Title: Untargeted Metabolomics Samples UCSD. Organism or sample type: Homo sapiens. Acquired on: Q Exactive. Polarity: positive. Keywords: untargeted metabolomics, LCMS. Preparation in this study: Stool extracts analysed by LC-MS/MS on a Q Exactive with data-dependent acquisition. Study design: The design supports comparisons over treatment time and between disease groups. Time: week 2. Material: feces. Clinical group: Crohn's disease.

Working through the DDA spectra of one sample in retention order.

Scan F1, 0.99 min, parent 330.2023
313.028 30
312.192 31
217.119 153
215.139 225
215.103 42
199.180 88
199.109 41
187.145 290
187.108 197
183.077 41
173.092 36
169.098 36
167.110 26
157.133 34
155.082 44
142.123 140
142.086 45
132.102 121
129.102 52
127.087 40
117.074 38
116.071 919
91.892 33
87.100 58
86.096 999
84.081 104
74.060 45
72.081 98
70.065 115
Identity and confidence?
C15H28N3O5+; most likely C15H27N3O5 as [M+H]+. No structure assigned. Likely class: Carboxylic acids and derivatives.
Annotated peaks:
70.065 C4H8N+
72.081 C4H10N+
74.060 C3H8NO+
84.081 C5H10N+
86.096 C5H12N+
116.071 C5H10NO2+
127.087 C6H11N2O+
129.102 C6H13N2O+
132.102 C6H14NO2+
142.086 C7H12NO2+
142.123 C8H16NO+
155.082 C7H11N2O2+
183.077 C8H11N2O3+
187.108 C8H15N2O3+
187.145 C9H19N2O2+
199.180 C11H23N2O+
215.103 C9H15N2O4+
215.139 C10H19N2O3+
217.119 C9H17N2O4+
Structure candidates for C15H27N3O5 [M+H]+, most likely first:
Ile-Thr-Pro, CCC(C)C(N)C(=O)NC(C(=O)N1CCCC1C(=O)O)C(C)O: 9%
Leu-Thr-Pro, CC(C)CC(N)C(=O)NC(C(=O)N1CCCC1C(=O)O)C(C)O: 7%
none of these: 84%

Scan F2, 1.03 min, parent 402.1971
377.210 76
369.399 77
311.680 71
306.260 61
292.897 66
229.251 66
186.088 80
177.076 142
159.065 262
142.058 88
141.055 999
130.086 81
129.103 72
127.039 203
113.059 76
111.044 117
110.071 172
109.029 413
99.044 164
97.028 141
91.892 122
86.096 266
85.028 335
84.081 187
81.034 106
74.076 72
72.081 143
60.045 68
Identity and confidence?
Ion formula C15H32NO11+; adduct and structure open. Likely class: Organooxygen compounds.
Annotated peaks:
81.034 C5H5O+
85.028 C4H5O2+
97.028 C5H5O2+
99.044 C5H7O2+
109.029 C6H5O2+
111.044 C6H7O2+
113.059 C6H9O2+
127.039 C6H7O3+
141.055 C7H9O3+
159.065 C7H11O4+
177.076 C7H13O5+

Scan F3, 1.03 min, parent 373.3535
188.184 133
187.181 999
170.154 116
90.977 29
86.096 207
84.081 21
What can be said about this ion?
Ion formula C20H45N4O2+; adduct and structure open.
Annotated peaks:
86.096 C5H12N+
170.154 C10H20NO+
187.181 C10H23N2O+

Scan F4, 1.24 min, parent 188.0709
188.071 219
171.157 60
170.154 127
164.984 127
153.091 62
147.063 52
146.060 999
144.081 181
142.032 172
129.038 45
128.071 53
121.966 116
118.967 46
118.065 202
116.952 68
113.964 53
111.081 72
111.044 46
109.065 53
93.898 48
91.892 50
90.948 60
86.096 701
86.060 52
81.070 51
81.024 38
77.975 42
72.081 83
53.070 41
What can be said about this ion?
Ion formula C11H10NO2+; adduct and structure open.
Annotated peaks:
111.044 C6H7O2+
118.065 C8H8N+
144.081 C10H10N+
146.060 C9H8NO+
188.071 C11H10NO2+ precursor

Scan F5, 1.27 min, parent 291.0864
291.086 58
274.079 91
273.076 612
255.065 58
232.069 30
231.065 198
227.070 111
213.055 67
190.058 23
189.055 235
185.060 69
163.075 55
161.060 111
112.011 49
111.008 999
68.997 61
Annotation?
C15H15O6+; most likely C15H14O6 as [M+H]+. No structure assigned.
Annotated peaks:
68.997 C3HO2+
111.008 C5H3O3+
161.060 C10H9O2+
163.075 C10H11O2+
185.060 C12H9O2+
189.055 C11H9O3+
213.055 C13H9O3+
227.070 C14H11O3+
231.065 C13H11O4+
255.065 C15H11O4+
273.076 C15H13O5+
291.086 C15H15O6+ precursor

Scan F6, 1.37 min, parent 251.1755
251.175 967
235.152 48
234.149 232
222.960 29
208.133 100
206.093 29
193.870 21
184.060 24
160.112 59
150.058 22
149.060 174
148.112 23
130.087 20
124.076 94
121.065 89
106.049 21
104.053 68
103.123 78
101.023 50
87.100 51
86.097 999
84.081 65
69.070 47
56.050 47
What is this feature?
C14H23N2O2+; most likely C14H22N2O2 as [M+H]+. No structure assigned.
Annotated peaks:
56.050 C3H6N+
69.070 C5H9+
84.081 C5H10N+
86.097 C5H12N+
103.123 C5H15N2+
121.065 C8H9O+
124.076 C7H10NO+
149.060 C9H9O2+
160.112 C11H14N+
208.133 C12H18NO2+
234.149 C14H20NO2+
251.175 C14H23N2O2+ precursor
Structure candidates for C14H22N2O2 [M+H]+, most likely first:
NCCCCCNC(=O)CCc1ccccc1O (in silico): 14%
NCCCCCNC(=O)CCc1ccc(O)cc1 (in silico): 7%
none of these: 79%

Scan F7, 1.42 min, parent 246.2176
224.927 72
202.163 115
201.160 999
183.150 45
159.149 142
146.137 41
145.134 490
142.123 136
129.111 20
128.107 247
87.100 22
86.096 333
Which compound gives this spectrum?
Ion formula C12H28N3O2+; adduct and structure open. Likely class: Carboxylic acids and derivatives.
Annotated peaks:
86.096 C5H12N+
128.107 C7H14NO+
142.123 C8H16NO+
145.134 C7H17N2O+
159.149 C8H19N2O+
183.150 C10H19N2O+
201.160 C10H21N2O2+

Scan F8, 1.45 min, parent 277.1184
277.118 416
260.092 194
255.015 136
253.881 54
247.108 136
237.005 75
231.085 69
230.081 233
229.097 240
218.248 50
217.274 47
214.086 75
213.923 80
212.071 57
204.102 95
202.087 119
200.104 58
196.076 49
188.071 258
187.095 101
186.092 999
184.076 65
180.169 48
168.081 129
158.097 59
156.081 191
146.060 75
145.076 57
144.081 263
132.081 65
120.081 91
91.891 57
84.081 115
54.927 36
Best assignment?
Ion formula C14H17N2O4+; adduct and structure open.
Annotated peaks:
84.081 C5H10N+
120.081 C8H10N+
132.081 C9H10N+
144.081 C10H10N+
145.076 C9H9N2+
146.060 C9H8NO+
156.081 C11H10N+
158.097 C11H12N+
168.081 C12H10N+
184.076 C12H10NO+
186.092 C12H12NO+
188.071 C11H10NO2+
196.076 C13H10NO+
202.087 C12H12NO2+
204.102 C12H14NO2+
212.071 C13H10NO2+
214.086 C13H12NO2+
229.097 C13H13N2O2+
230.081 C13H12NO3+
247.108 C13H15N2O3+
260.092 C14H14NO4+
277.118 C14H17N2O4+ precursor

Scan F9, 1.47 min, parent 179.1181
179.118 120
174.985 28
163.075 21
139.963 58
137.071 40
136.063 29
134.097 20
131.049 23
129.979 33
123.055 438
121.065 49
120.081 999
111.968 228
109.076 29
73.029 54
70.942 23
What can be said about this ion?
Ion formula C10H15N2O+; adduct and structure open.
Annotated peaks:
120.081 C8H10N+
121.065 C8H9O+
123.055 C6H7N2O+
179.118 C10H15N2O+ precursor

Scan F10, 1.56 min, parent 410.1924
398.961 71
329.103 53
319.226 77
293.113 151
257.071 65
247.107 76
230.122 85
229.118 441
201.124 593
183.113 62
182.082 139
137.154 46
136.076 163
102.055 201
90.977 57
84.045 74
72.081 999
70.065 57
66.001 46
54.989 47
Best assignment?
C19H28N3O7+; most likely C19H27N3O7 as [M+H]+. No structure assigned. Likely class: Polypeptides.
Annotated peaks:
70.065 C4H8N+
72.081 C4H10N+
84.045 C4H6NO+
102.055 C4H8NO2+
136.076 C8H10NO+
182.082 C9H12NO3+
183.113 C9H15N2O2+
201.124 C9H17N2O3+
229.118 C10H17N2O4+
247.107 C13H15N2O3+
293.113 C14H17N2O5+
Structure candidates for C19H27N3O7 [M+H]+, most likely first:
Val-Glu-Tyr, CC(C)C(N)C(=O)NC(CCC(=O)O)C(=O)NC(Cc1ccc(O)cc1)C(=O)O: 44%
Glu-Val-Tyr, CC(C)C(NC(=O)C(N)CCC(=O)O)C(=O)NC(Cc1ccc(O)cc1)C(=O)O: 5%
none of these: 51%

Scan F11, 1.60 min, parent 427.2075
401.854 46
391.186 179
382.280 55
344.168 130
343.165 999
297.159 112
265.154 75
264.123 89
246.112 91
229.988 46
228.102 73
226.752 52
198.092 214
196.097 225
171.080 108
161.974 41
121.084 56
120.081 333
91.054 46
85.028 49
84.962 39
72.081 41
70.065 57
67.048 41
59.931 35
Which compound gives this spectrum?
C20H31N2O8+; most likely C20H30N2O8 as [M+H]+. No structure assigned. Likely class: Carboxylic acids and derivatives.
Annotated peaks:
70.065 C4H8N+
72.081 C4H10N+
85.028 C4H5O2+
91.054 C7H7+
120.081 C8H10N+
171.080 C12H11O+
196.097 C10H14NO3+
198.092 C13H12NO+
228.102 C14H14NO2+
246.112 C14H16NO3+
264.123 C14H18NO4+
265.154 C14H21N2O3+
297.159 C18H21N2O2+
343.165 C19H23N2O4+
391.186 C20H27N2O6+
Structure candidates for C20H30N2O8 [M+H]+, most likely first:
CC(C)C(NC(=O)C(Cc1ccccc1)NCC(=O)C(O)C(O)C(O)CO)C(=O)O (in silico): 13%
none of these: 87%

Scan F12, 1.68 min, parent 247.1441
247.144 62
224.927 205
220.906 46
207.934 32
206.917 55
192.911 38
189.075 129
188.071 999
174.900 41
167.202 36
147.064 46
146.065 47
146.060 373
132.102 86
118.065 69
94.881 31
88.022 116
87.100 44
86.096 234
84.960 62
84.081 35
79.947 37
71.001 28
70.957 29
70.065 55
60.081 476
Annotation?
Hypaphorine, C[N+](C)(C)C(Cc1c[nH]c2ccccc12)C(=O)O; C14H19N2O2, [M]+. No standard was run.
Annotated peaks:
60.081 C3H10N+ protonated trimethylamine
70.065 C4H8N+
86.096 C5H12N+
118.065 C8H8N+
132.102 C6H14NO2+
146.060 C9H8NO+
188.071 C11H10NO2+
247.144 C14H19N2O2+ precursor
Structure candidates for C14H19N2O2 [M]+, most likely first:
Hypaphorine, C[N+](C)(C)C(Cc1c[nH]c2ccccc12)C(=O)O: 94%
none of these: 6%

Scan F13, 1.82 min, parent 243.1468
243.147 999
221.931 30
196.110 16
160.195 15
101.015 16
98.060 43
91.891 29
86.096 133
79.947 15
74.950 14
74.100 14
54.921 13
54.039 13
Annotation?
C13H20N2NaO+; most likely C13H20N2O as [M+Na]+. No structure assigned. This ion alone may not settle the call.
Annotated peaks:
86.096 C5H12N+
98.060 C5H8NO+
196.110 C12H15NNa+
243.147 C13H20N2NaO+ precursor

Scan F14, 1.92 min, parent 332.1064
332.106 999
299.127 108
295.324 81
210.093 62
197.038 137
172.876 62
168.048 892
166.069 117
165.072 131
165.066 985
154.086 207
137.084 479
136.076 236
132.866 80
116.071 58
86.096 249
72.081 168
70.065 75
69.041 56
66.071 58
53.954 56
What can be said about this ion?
C16H18N3O3S+; most likely C16H17N3O3S as [M+H]+. No structure assigned. Likely class: Benzimidazoles.
Annotated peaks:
70.065 C4H8N+
72.081 C4H10N+
86.096 C5H12N+
116.071 C5H10NO2+
136.076 C8H10NO+
137.084 C8H11NO+•
154.086 C8H12NO2+
165.066 C8H9N2O2+
165.072 C10H13S+
168.048 C8H10NOS+
197.038 C8H9N2O2S+
299.127 C16H17N3O3+•
332.106 C16H18N3O3S+ precursor
Structure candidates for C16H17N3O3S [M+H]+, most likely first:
COc1ccc2nc(SCc3[nH]cc(C)c(=O)c3C)[nH]c2c1O (in silico): 11%
none of these: 89%

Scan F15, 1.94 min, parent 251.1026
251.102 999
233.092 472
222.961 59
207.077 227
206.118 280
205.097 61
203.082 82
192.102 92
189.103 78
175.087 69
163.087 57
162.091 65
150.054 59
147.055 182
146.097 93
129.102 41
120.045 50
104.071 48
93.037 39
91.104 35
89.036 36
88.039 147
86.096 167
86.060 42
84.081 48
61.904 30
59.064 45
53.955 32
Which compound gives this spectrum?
Ion formula C12H15N2O4+; adduct and structure open.
Annotated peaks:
84.081 C5H10N+
86.060 C4H8NO+
88.039 C3H6NO2+
104.071 C4H10NO2+
120.045 C7H6NO+
146.097 C10H12N+
147.055 C8H7N2O+
150.054 C8H8NO2+
162.091 C10H12NO+
163.087 C9H11N2O+
175.087 C10H11N2O+
189.103 C11H13N2O+
192.102 C11H14NO2+
203.082 C11H11N2O2+
205.097 C11H13N2O2+
207.077 C10H11N2O3+
233.092 C12H13N2O3+
251.102 C12H15N2O4+ precursor

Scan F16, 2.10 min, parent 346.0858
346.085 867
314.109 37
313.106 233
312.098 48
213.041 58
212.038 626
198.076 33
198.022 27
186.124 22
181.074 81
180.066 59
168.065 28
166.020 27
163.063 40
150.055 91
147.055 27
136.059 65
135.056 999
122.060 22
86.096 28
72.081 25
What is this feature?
C16H16N3O4S+; most likely C16H15N3O4S as [M+H]+. No structure assigned. Likely class: Benzimidazoles.
Annotated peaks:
135.056 C7H7N2O+
150.055 C8H8NO2+
180.066 C9H10NO3+
212.038 C9H10NO3S+
312.098 C16H14N3O4+
313.106 C16H15N3O4+•
346.085 C16H16N3O4S+ precursor
Structure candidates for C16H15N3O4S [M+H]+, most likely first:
COc1c(C(=O)O)cnc(CSc2nc3ccc(O)cc3[nH]2)c1C (in silico): 19%
none of these: 81%

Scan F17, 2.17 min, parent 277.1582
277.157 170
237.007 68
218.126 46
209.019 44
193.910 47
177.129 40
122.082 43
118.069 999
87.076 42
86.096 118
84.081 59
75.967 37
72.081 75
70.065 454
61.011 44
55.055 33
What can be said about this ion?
C12H25N2O3S+; most likely C12H24N2O3S as [M+H]+. No structure assigned. Likely class: Carboxylic acids and derivatives.
Annotated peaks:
61.011 C2H5S+
70.065 C4H8N+
72.081 C4H10N+
84.081 C5H10N+
86.096 C5H12N+
118.069 C5H12NS+
122.082 C4H12NO3+
277.157 C12H25N2O3S+ precursor

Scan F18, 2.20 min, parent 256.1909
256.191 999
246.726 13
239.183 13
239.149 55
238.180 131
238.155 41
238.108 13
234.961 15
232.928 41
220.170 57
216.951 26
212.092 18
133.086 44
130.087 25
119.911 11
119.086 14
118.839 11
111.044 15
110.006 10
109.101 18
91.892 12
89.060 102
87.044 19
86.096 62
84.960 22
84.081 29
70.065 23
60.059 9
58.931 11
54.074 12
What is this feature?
C14H26NO3+; most likely C14H25NO3 as [M+H]+. No structure assigned.
Annotated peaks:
70.065 C4H8N+
84.081 C5H10N+
86.096 C5H12N+
87.044 C4H7O2+
109.101 C8H13+
111.044 C6H7O2+
119.086 C9H11+
130.087 C6H12NO2+
220.170 C14H22NO+
238.180 C14H24NO2+
256.191 C14H26NO3+ precursor
Structure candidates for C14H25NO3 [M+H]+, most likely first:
O=C(O)CCCCCCCC(=O)N1CCCCC1 (in silico): 7%
CCCCCC(O)C=CCN1CCCC1C(=O)O: 4%
none of these: 89%
